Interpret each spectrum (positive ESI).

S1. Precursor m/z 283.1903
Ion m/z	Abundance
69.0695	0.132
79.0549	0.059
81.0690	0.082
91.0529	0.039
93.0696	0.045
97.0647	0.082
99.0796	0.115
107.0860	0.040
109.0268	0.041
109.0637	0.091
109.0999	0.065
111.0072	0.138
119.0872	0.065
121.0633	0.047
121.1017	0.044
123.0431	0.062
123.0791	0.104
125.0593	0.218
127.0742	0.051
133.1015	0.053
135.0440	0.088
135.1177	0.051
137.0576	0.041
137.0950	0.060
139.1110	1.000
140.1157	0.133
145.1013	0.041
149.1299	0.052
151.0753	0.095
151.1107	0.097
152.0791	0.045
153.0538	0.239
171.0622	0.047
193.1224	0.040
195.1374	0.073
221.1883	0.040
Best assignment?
Likely formula C16H26O4 ([M+H]+, ion C16H27O4+). Confidence 0.92. Observed at 4.6 min.
Fragment ions: 221.1883 C15H25O+ (loss of CH2O3); 195.1374 C12H19O2+ (loss of C4H8O2); 153.0538 C8H9O3+ (loss of C8H18O); 151.1107 C10H15O+ (loss of C6H12O3); 151.0753 C9H11O2+ (loss of C7H16O2); 145.1013 C11H13+ (loss of C5H14O4); 139.1110 C9H15O+ (loss of C7H12O3); 137.0950 C9H13O+ (loss of C7H14O3); 135.0440 C8H7O2+ (loss of C8H20O2); 133.1015 C10H13+ (loss of C6H14O4); 127.0742 C7H11O2+ (loss of C9H16O2); 125.0593 C7H9O2+ (loss of C9H18O2); 121.0633 C8H9O+ (loss of C8H18O3); 111.0072 C5H3O3+ (loss of C11H24O); 109.0999 C8H13+ (loss of C8H14O4); 109.0637 C7H9O+ (loss of C9H18O3); 99.0796 C6H11O+ (loss of C10H16O3); 97.0647 C6H9O+ (loss of C10H18O3); 93.0696 C7H9+ (loss of C9H18O4); 81.0690 C6H9+; 69.0695 C5H9+

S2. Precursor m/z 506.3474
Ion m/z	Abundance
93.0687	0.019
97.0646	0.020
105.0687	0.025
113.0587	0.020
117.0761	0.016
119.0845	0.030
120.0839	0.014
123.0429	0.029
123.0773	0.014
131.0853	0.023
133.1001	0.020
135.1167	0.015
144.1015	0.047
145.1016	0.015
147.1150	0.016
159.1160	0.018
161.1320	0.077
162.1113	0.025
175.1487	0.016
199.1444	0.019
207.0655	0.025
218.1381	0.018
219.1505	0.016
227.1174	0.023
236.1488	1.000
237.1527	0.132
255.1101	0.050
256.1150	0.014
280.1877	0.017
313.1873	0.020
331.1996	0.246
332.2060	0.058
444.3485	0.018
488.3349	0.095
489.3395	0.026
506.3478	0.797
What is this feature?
Fragments are those of a lyso-DGTS or lyso-DGTA betaine lipid. Mass fits LDGTS 19:5, C29H47NO6, as [M+H]+. Observed at 4.9 min.
Fragment ions: 506.3478 C29H48NO6+ (precursor); 488.3349 C29H46NO5+ (loss of H2O); 332.2060 C16H30NO6+ (loss of C13H18); 236.1488 C10H22NO5+; 161.1320 C12H17+; 144.1015 C7H14NO2+

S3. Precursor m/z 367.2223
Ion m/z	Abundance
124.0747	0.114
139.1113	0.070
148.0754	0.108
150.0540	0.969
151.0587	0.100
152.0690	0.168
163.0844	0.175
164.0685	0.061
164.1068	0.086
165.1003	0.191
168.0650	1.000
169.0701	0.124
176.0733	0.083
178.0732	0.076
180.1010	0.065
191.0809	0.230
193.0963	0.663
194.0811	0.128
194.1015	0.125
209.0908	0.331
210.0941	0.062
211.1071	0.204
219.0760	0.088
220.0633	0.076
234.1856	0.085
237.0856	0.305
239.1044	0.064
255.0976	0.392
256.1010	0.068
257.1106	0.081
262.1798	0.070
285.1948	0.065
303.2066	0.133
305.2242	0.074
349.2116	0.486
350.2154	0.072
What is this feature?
Likely formula C19H30N2O5 ([M+H]+, ion C19H31N2O5+). Confidence 0.75. Observed at 4.2 min.
Fragment ions: 349.2116 C19H29N2O4+ (loss of H2O); 303.2066 C18H27N2O2+ (loss of CH2O2 + H2O); 285.1948 C18H25N2O+ (loss of CH6O4); 262.1798 C16H24NO2+ (loss of C3H7NO3); 239.1044 C16H15O2+ (loss of C3H16N2O3); 237.0856 C11H13N2O4+ (loss of C8H18O); 211.1071 C10H15N2O3+ (loss of C9H16O2); 209.0908 C10H13N2O3+ (loss of C9H18O2); 194.0811 C10H12NO3+ (loss of C9H19NO2); 193.0963 C10H13N2O2+ (loss of C9H18O3); 191.0809 C10H11N2O2+ (loss of C9H20O3); 180.1010 C10H14NO2+ (loss of C9H17NO3); 168.0650 C8H10NO3+ (loss of C11H21NO2); 164.1068 C10H14NO+; 152.0690 C8H10NO2+; 150.0540 C8H8NO2+; 148.0754 C9H10NO+; 139.1113 C9H15O+; 124.0747 C7H10NO+

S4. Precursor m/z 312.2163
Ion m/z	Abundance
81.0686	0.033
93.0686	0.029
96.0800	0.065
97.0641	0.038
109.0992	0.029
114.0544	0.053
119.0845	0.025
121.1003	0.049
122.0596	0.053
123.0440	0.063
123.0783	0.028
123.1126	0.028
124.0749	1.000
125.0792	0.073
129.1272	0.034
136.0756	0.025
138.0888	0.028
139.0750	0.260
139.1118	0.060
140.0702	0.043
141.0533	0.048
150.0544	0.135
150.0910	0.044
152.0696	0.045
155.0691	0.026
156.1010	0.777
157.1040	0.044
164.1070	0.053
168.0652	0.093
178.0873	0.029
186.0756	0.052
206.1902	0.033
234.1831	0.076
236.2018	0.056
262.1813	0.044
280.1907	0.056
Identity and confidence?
Composition C17H30NO4+; not identified further. Confidence 1.00. Observed at 4.1 min.
Fragment ions: 280.1907 C16H26NO3+ (loss of CH4O); 234.1831 C15H24NO+ (loss of C2H6O3); 186.0756 C8H12NO4+ (loss of C9H18); 168.0652 C8H10NO3+ (loss of C9H20O); 164.1070 C10H14NO+ (loss of C7H16O3); 156.1010 C8H14NO2+ (loss of C9H16O2); 152.0696 C8H10NO2+ (loss of C9H20O2); 150.0910 C9H12NO+ (loss of C8H18O3); 150.0544 C8H8NO2+ (loss of C9H22O2); 141.0533 C7H9O3+ (loss of C10H21NO); 140.0702 C7H10NO2+ (loss of C10H20O2); 139.1118 C9H15O+ (loss of C8H15NO3); 139.0750 C8H11O2+ (loss of C9H19NO2); 124.0749 C7H10NO+ (loss of C10H20O3); 122.0596 C7H8NO+ (loss of C10H22O3); 121.1003 C9H13+ (loss of C8H17NO4); 114.0544 C5H8NO2+ (loss of C12H22O2); 96.0800 C6H10N+

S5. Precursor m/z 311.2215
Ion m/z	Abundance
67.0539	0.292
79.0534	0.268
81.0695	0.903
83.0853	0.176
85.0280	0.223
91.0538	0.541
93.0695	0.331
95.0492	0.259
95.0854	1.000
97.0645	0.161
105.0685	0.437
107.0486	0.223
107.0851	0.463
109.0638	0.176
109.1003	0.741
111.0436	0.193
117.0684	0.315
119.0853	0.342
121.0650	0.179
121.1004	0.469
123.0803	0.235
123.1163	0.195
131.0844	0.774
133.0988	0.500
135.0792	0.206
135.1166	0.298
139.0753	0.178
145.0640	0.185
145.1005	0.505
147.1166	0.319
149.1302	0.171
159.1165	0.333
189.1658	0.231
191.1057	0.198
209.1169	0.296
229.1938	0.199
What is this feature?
Composition C18H31O4+; not identified further. Confidence 1.00. Observed at 4.3 min.
Fragment ions: 229.1938 C17H25+ (loss of CH6O4); 209.1169 C12H17O3+ (loss of C6H14O); 159.1165 C12H15+ (loss of C6H16O4); 147.1166 C11H15+ (loss of C7H16O4); 145.1005 C11H13+ (loss of C7H18O4); 145.0640 C10H9O+ (loss of C8H22O3); 139.0753 C8H11O2+ (loss of C10H20O2); 135.1166 C10H15+ (loss of C8H16O4); 135.0792 C9H11O+ (loss of C9H20O3); 131.0844 C10H11+ (loss of C8H20O4); 123.1163 C9H15+ (loss of C9H16O4); 121.1004 C9H13+ (loss of C9H18O4); 121.0650 C8H9O+ (loss of C10H22O3); 119.0853 C9H11+ (loss of C9H20O4); 117.0684 C9H9+ (loss of C9H22O4); 111.0436 C6H7O2+; 109.1003 C8H13+; 109.0638 C7H9O+; 107.0851 C8H11+; 107.0486 C7H7O+; 105.0685 C8H9+; 97.0645 C6H9O+; 95.0854 C7H11+; 95.0492 C6H7O+; 93.0695 C7H9+; 91.0538 C7H7+; 85.0280 C4H5O2+; 83.0853 C6H11+; 81.0695 C6H9+; 79.0534 C6H7+; 67.0539 C5H7+

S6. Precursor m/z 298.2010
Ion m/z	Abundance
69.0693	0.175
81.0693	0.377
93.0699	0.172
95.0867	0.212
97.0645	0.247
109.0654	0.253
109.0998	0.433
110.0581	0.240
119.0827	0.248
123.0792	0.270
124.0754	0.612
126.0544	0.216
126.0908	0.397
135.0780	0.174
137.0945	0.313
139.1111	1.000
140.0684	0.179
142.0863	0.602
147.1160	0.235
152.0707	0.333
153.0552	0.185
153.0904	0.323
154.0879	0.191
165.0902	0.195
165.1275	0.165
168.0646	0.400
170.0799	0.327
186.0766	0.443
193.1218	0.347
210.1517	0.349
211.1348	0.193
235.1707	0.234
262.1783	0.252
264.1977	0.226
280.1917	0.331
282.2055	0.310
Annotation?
Likely formula C16H27NO4 ([M+H]+, ion C16H28NO4+). Confidence 0.91. Observed at 3.9 min.
Fragment ions: 262.1783 C16H24NO2+ (loss of 2 H2O); 211.1348 C15H17N+•; 193.1218 C12H17O2+ (loss of C4H11NO2); 170.0799 C8H12NO3+ (loss of C8H16O); 168.0646 C8H10NO3+ (loss of C8H18O); 165.1275 C11H17O+ (loss of C5H11NO3); 165.0902 C10H13O2+ (loss of C6H15NO2); 153.0904 C9H13O2+ (loss of C7H15NO2); 152.0707 C8H10NO2+ (loss of C8H18O2); 147.1160 C11H15+ (loss of C5H13NO4); 142.0863 C7H12NO2+ (loss of C9H16O2); 139.1111 C9H15O+ (loss of C7H13NO3); 137.0945 C9H13O+ (loss of C7H15NO3); 126.0908 C7H12NO+ (loss of C9H16O3); 126.0544 C6H8NO2+ (loss of C10H20O2); 124.0754 C7H10NO+ (loss of C9H18O3); 109.0998 C8H13+ (loss of C8H15NO4); 97.0645 C6H9O+; 93.0699 C7H9+; 81.0693 C6H9+; 69.0693 C5H9+

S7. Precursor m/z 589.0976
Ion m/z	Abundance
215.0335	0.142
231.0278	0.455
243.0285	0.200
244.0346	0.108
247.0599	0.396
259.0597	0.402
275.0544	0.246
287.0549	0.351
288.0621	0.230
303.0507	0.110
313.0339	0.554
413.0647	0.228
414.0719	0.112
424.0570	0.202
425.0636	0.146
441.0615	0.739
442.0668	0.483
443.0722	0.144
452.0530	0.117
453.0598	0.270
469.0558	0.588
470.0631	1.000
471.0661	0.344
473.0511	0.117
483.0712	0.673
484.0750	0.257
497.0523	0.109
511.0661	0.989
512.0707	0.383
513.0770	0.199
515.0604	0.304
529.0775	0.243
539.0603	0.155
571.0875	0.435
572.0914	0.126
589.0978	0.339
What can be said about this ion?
Composition C30H21O13+; not identified further. Class: Naphthopyrans. Confidence 0.99. Observed at 4.6 min.
Fragment ions: 589.0978 C30H21O13+ (precursor); 539.0603 C29H15O11+ (loss of CH6O2); 515.0604 C27H15O11+ (loss of C3H6O2); 513.0770 C28H17O10+ (loss of C2H4O3); 470.0631 C26H14O9+•; 442.0668 C25H14O8+•; 425.0636 C25H13O7+ (loss of C5H8O6); 414.0719 C24H14O7+•; 413.0647 C24H13O7+ (loss of C6H8O6); 313.0339 C16H9O7+; 288.0621 C15H12O6+•; 287.0549 C15H11O6+; 275.0544 C14H11O6+; 259.0597 C14H11O5+; 247.0599 C13H11O5+; 244.0346 C13H8O5+•; 243.0285 C13H7O5+; 231.0278 C12H7O5+; 215.0335 C12H7O4+
Candidates for C30H22O14 [M+H-H2O]+, with the chance of each: Xanthoepocin 130120, COC12OC1(C13OC1(OC)C(=O)c1cc4cc(C)oc(=O)c4c(O)c1C3O)C(O)c1c(cc3cc(C)oc(=O)c3c1O)C2=O (0.30); Diaporine, COC12OC1(C13OC1(OC)C(=O)c1cc4oc(C)cc(=O)c4c(O)c1C3O)C(O)c1c(cc3oc(C)cc(=O)c3c1O)C2=O (0.05); not listed (0.65)

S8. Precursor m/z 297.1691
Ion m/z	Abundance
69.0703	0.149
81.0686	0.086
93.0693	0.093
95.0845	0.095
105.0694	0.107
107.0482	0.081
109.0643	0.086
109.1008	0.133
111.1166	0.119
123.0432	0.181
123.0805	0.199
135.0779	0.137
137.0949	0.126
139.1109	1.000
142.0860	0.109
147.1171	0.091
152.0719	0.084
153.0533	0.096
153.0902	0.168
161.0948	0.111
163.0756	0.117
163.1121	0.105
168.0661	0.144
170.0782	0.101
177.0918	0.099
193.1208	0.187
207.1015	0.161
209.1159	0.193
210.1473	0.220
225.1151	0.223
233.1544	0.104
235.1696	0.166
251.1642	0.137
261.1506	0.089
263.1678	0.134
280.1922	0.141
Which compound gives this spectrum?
Composition C16H25O5+; not identified further. Confidence 0.95. Observed at 3.9 min.
Fragment ions: 209.1159 C12H17O3+ (loss of C4H8O2); 207.1015 C12H15O3+ (loss of C4H10O2); 193.1208 C12H17O2+ (loss of C4H8O3); 161.0948 C11H13O+ (loss of C5H12O4); 153.0902 C9H13O2+ (loss of C7H12O3); 153.0533 C8H9O3+ (loss of C8H16O2); 147.1171 C11H15+ (loss of C5H10O5); 139.1109 C9H15O+ (loss of C7H10O4); 137.0949 C9H13O+ (loss of C7H12O4); 111.1166 C8H15+ (loss of C8H10O5); 109.1008 C8H13+ (loss of C8H12O5); 109.0643 C7H9O+ (loss of C9H16O4); 107.0482 C7H7O+ (loss of C9H18O4); 105.0694 C8H9+ (loss of C8H16O5); 95.0845 C7H11+; 93.0693 C7H9+; 81.0686 C6H9+; 69.0703 C5H9+

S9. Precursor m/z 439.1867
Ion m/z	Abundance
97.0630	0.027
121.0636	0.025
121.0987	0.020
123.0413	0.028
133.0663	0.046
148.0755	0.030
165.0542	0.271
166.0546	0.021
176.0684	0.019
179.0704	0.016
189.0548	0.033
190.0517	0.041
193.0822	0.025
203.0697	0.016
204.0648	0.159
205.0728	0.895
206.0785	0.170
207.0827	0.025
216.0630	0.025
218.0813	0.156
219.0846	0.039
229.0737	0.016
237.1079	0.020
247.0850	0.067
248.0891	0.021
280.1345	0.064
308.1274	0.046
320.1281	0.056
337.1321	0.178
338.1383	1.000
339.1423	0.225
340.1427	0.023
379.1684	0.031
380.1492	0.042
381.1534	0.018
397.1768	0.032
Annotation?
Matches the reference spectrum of Brasiliamide A. Formula C24H26N2O6, ion [M+H]+, structure COc1cc(CC(=CNC(C)=O)N(CC(=O)Cc2ccccc2)C(C)=O)cc2c1OCO2. Compound class: Organoheterocyclic compounds / Benzodioxoles. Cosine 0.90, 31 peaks. Observed at 4.2 min.
Fragment ions: 380.1492 C22H22NO5+ (loss of C2H5NO); 338.1383 C20H20NO4+ (loss of C4H7NO2); 337.1321 C23H17N2O+ (loss of CH10O5); 320.1281 C20H18NO3+ (loss of C4H9NO3); 308.1274 C19H18NO3+ (loss of C5H9NO3); 247.0850 C16H11N2O+ (loss of C8H16O5); 229.0737 C16H9N2+; 205.0728 C11H11NO3+•; 204.0648 C11H10NO3+; 203.0697 C12H11O3+; 165.0542 C9H9O3+ from *Cc1cc(OC)c2c(c1)OCO2; 148.0755 C9H10NO+

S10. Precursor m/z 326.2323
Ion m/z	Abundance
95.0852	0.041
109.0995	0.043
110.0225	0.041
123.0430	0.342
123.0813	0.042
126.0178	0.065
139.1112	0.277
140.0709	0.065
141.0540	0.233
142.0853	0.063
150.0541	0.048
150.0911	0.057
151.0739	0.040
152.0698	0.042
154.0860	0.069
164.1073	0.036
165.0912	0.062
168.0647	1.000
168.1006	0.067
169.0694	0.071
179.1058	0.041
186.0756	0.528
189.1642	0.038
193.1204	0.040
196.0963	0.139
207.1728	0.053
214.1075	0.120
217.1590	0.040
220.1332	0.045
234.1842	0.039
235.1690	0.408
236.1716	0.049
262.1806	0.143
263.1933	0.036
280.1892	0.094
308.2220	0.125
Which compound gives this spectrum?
Likely formula C18H31NO4 ([M+H]+, ion C18H32NO4+). Confidence 0.92. Observed at 5.0 min.
Fragment ions: 308.2220 C18H30NO3+ (loss of H2O); 280.1892 C16H26NO3+ (loss of C2H6O); 235.1690 C15H23O2+ (loss of C3H9NO2); 207.1728 C14H23O+ (loss of C4H9NO3); 196.0963 C10H14NO3+ (loss of C8H18O); 193.1204 C12H17O2+ (loss of C6H15NO2); 186.0756 C8H12NO4+ (loss of C10H20); 179.1058 C11H15O2+ (loss of C7H17NO2); 168.1006 C9H14NO2+ (loss of C9H18O2); 168.0647 C8H10NO3+ (loss of C10H22O); 154.0860 C8H12NO2+ (loss of C10H20O2); 152.0698 C8H10NO2+ (loss of C10H22O2); 150.0911 C9H12NO+ (loss of C9H20O3); 150.0541 C8H8NO2+ (loss of C10H24O2); 142.0853 C7H12NO2+ (loss of C11H20O2); 141.0540 C7H9O3+ (loss of C11H23NO); 140.0709 C7H10NO2+ (loss of C11H22O2); 139.1112 C9H15O+ (loss of C9H17NO3); 126.0178 C5H4NO3+; 110.0225 C5H4NO2+; 95.0852 C7H11+

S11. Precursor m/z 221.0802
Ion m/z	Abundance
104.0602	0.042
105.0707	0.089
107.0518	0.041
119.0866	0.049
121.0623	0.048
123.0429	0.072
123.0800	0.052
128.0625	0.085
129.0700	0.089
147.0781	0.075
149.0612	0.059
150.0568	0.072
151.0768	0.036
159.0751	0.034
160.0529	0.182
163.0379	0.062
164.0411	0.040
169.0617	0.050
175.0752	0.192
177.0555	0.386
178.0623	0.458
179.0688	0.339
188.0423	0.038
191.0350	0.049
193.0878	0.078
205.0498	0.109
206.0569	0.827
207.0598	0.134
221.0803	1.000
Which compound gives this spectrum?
Likely formula C12H12O4 ([M+H]+, ion C12H13O4+). Confidence 0.97. Observed at 4.4 min.
Fragment ions: 221.0803 C12H13O4+ (precursor); 206.0569 C11H10O4+•; 179.0688 C10H11O3+ (loss of C2H2O); 178.0623 C10H10O3+•; 175.0752 C11H11O2+ (loss of CH2O2); 163.0379 C9H7O3+ (loss of C3H6O); 129.0700 C10H9+ (loss of C2H4O4)

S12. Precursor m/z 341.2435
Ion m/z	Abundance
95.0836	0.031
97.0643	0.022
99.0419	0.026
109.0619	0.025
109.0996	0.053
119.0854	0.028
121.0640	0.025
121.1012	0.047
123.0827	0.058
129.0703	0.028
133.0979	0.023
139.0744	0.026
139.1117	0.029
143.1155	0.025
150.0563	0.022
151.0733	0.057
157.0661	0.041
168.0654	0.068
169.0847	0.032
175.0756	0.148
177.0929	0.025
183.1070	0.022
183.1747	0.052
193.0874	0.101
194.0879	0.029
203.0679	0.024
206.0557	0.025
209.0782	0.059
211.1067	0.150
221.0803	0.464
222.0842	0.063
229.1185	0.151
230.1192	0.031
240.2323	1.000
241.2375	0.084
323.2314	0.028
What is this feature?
No annotation. Observed at 4.1 min.

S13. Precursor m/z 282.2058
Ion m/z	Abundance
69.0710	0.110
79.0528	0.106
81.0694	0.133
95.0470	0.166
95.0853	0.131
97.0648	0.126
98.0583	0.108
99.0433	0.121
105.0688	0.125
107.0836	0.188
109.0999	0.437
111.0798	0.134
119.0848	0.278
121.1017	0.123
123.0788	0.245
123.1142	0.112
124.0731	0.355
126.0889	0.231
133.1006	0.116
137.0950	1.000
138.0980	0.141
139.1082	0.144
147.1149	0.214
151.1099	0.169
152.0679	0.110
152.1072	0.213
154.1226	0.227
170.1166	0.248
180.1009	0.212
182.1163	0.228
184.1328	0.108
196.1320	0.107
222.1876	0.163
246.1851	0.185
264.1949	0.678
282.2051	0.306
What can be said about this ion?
Composition C16H28NO3+; not identified further. Confidence 0.99. Observed at 4.2 min.
Fragment ions: 282.2051 C16H28NO3+ (precursor); 264.1949 C16H26NO2+ (loss of H2O); 246.1851 C16H24NO+ (loss of 2 H2O); 196.1320 C11H18NO2+ (loss of C5H10O); 184.1328 C10H18NO2+ (loss of C6H10O); 182.1163 C10H16NO2+ (loss of C6H12O); 180.1009 C10H14NO2+ (loss of C6H14O); 170.1166 C9H16NO2+ (loss of C7H12O); 154.1226 C9H16NO+ (loss of C7H12O2); 152.1072 C9H14NO+ (loss of C7H14O2); 137.0950 C9H13O+ (loss of C7H15NO2); 133.1006 C10H13+ (loss of C6H15NO3); 119.0848 C9H11+ (loss of C7H17NO3); 111.0798 C7H11O+ (loss of C9H17NO2); 109.0999 C8H13+ (loss of C8H15NO3); 105.0688 C8H9+ (loss of C8H19NO3); 99.0433 C5H7O2+ (loss of C11H21NO); 97.0648 C6H9O+ (loss of C10H19NO2); 95.0853 C7H11+ (loss of C9H17NO3); 81.0694 C6H9+

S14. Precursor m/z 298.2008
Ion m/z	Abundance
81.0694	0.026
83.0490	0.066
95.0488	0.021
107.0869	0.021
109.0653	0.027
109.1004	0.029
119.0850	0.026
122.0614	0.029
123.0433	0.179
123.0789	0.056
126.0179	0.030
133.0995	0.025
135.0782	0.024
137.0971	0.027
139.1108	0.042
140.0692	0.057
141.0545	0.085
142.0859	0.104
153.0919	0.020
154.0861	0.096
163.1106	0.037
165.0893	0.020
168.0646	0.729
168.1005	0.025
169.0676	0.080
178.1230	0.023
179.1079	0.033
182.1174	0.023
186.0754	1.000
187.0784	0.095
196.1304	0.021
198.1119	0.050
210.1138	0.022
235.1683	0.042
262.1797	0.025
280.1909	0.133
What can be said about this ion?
Composition C16H28NO4+; not identified further. Confidence 1.00. Observed at 4.9 min.
Fragment ions: 235.1683 C15H23O2+ (loss of CH5NO2); 198.1119 C10H16NO3+ (loss of C6H12O); 186.0754 C8H12NO4+ (loss of C8H16); 168.0646 C8H10NO3+ (loss of C8H18O); 154.0861 C8H12NO2+ (loss of C8H16O2); 142.0859 C7H12NO2+ (loss of C9H16O2); 141.0545 C7H9O3+ (loss of C9H19NO); 140.0692 C7H10NO2+ (loss of C9H18O2); 139.1108 C9H15O+ (loss of C7H13NO3); 83.0490 C5H7O+

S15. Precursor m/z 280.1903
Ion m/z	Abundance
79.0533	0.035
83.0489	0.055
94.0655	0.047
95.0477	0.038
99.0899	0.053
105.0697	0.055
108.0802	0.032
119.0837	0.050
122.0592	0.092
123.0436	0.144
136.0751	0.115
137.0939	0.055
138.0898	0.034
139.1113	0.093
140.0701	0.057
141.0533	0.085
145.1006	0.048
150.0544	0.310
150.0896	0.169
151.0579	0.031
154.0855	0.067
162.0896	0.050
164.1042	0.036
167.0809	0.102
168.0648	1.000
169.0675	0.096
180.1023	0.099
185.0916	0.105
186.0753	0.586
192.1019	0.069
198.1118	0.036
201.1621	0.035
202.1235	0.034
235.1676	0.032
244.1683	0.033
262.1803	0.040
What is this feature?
Likely formula C16H25NO3 ([M+H]+, ion C16H26NO3+). Confidence 0.91. Observed at 4.2 min.
Fragment ions: 192.1019 C11H14NO2+ (loss of C5H12O); 168.0648 C8H10NO3+ (loss of C8H16); 162.0896 C10H12NO+ (loss of C6H14O2); 154.0855 C8H12NO2+ (loss of C8H14O); 150.0544 C8H8NO2+ (loss of C8H18O); 145.1006 C11H13+ (loss of C5H13NO3); 141.0533 C7H9O3+ (loss of C9H17N); 140.0701 C7H10NO2+ (loss of C9H16O); 139.1113 C9H15O+ (loss of C7H11NO2); 136.0751 C8H10NO+ (loss of C8H16O2); 122.0592 C7H8NO+ (loss of C9H18O2); 105.0697 C8H9+ (loss of C8H17NO3); 94.0655 C6H8N+ (loss of C10H18O3); 83.0489 C5H7O+ (loss of C11H19NO2)

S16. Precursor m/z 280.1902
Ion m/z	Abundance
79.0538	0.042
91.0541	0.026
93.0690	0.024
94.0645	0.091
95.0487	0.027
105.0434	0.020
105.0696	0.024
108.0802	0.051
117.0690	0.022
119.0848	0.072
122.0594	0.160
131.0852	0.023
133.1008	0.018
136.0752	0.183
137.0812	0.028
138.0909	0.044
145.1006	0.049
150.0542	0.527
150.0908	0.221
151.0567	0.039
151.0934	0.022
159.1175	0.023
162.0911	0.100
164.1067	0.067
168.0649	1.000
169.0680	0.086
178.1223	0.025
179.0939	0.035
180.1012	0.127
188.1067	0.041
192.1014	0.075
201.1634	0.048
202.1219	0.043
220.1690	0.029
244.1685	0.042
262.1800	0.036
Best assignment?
Composition C16H26NO3+; not identified further. Confidence 1.00. Observed at 4.6 min.
Fragment ions: 244.1685 C16H22NO+ (loss of 2 H2O); 202.1219 C13H16NO+ (loss of C3H10O2); 201.1634 C15H21+ (loss of CH5NO3); 192.1014 C11H14NO2+ (loss of C5H12O); 180.1012 C10H14NO2+ (loss of C6H12O); 168.0649 C8H10NO3+ (loss of C8H16); 164.1067 C10H14NO+ (loss of C6H12O2); 162.0911 C10H12NO+ (loss of C6H14O2); 150.0908 C9H12NO+ (loss of C7H14O2); 150.0542 C8H8NO2+ (loss of C8H18O); 145.1006 C11H13+ (loss of C5H13NO3); 138.0909 C8H12NO+ (loss of C8H14O2); 136.0752 C8H10NO+ (loss of C8H16O2); 122.0594 C7H8NO+ (loss of C9H18O2); 119.0848 C9H11+ (loss of C7H15NO3); 108.0802 C7H10N+ (loss of C9H16O3); 94.0645 C6H8N+ (loss of C10H18O3); 79.0538 C6H7+

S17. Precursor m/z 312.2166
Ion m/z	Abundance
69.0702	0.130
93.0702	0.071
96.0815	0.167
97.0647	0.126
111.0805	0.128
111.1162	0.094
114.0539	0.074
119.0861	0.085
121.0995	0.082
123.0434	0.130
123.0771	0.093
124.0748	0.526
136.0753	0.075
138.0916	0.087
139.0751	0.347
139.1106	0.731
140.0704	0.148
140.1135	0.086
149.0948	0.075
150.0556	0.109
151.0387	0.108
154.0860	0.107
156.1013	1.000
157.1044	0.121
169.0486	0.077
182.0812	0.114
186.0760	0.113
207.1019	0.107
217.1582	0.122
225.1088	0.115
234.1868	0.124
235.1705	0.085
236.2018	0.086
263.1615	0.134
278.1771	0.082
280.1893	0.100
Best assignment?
Composition C17H30NO4+; not identified further. Confidence 1.00. Observed at 4.5 min.
Fragment ions: 280.1893 C16H26NO3+ (loss of CH4O); 263.1615 C16H23O3+ (loss of CH7NO); 217.1582 C15H21O+ (loss of C2H9NO3); 186.0760 C8H12NO4+ (loss of C9H18); 182.0812 C9H12NO3+ (loss of C8H18O); 169.0486 C8H9O4+ (loss of C9H21N); 156.1013 C8H14NO2+ (loss of C9H16O2); 154.0860 C8H12NO2+ (loss of C9H18O2); 151.0387 C8H7O3+ (loss of C9H23NO); 149.0948 C10H13O+ (loss of C7H17NO3); 140.0704 C7H10NO2+ (loss of C10H20O2); 139.1106 C9H15O+ (loss of C8H15NO3); 139.0751 C8H11O2+ (loss of C9H19NO2); 138.0916 C8H12NO+ (loss of C9H18O3); 136.0753 C8H10NO+ (loss of C9H20O3); 124.0748 C7H10NO+ (loss of C10H20O3); 114.0539 C5H8NO2+ (loss of C12H22O2); 111.1162 C8H15+; 111.0805 C7H11O+; 97.0647 C6H9O+; 93.0702 C7H9+; 69.0702 C5H9+

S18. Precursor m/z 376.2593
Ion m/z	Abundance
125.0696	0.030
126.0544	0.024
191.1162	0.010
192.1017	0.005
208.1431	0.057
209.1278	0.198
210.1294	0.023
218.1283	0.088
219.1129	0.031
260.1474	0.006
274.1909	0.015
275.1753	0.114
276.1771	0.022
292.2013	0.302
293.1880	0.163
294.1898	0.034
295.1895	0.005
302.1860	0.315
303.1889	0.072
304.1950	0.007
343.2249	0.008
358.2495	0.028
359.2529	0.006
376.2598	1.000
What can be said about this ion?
Composition C21H34N3O3+; not identified further. Class: Benzene and substituted derivatives. Confidence 0.94. Observed at 4.4 min.
Fragment ions: 376.2598 C21H34N3O3+ (precursor); 292.2013 C16H26N3O2+ (loss of C5H8O); 275.1753 C16H23N2O2+ (loss of C5H11NO); 274.1909 C16H24N3O+ (loss of C5H10O2); 218.1283 C12H16N3O+ (loss of C9H18O2); 209.1278 C11H17N2O2+ (loss of C10H17NO); 208.1431 C11H18N3O+ (loss of C10H16O2); 126.0544 C6H8NO2+; 125.0696 C6H9N2O+

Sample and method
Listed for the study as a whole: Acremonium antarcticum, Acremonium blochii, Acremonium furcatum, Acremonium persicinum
Mass spectrometer: impact HD
Preparation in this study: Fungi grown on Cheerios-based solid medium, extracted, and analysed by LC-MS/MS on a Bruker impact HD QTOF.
Material: fungal culture extract
Medium: Cheerios-based medium
Title: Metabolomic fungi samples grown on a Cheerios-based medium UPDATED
Tags: Metabolomic, fungi, Microbes, Cheerios
